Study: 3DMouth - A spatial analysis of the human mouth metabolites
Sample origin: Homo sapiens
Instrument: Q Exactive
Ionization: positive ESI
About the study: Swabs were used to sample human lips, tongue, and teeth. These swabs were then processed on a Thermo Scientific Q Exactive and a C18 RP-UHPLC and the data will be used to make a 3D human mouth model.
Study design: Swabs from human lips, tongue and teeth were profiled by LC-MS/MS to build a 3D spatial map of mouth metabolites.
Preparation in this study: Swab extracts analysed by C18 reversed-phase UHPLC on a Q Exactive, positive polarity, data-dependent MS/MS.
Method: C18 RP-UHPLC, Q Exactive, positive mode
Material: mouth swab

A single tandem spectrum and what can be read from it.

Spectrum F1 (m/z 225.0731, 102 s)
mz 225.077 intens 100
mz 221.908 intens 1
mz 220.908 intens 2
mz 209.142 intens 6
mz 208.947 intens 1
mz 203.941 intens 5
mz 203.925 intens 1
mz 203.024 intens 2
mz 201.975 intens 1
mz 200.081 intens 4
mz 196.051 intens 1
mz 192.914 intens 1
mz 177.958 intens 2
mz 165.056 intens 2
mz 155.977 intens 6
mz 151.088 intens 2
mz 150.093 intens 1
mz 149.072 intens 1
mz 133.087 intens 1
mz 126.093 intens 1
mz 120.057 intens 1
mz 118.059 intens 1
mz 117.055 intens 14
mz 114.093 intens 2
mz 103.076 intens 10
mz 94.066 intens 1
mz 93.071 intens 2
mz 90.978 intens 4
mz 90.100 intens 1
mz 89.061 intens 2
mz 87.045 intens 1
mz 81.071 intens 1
The ion is C9H14NaO5+. This ion alone may not settle the call. (p = 0.98).
Peak formulas, by exact mass: 81.071 C6H9+ loss of C3H5NaO5; 87.045 C4H7O2+ loss of C5H7NaO3; 89.061 C4H9O2+ loss of C5H5NaO3; 90.978 C3NaO2+ loss of C6H14O3; 93.071 C7H9+ loss of C2H5NaO5; 103.076 C5H11O2+ loss of C4H3NaO3; 117.055 C5H9O3+ loss of C4H5NaO2; 133.087 C6H13O3+ loss of C3HNaO2; 165.056 C9H9O3+ loss of H5NaO2; 225.077 C9H14NaO5+ (precursor)
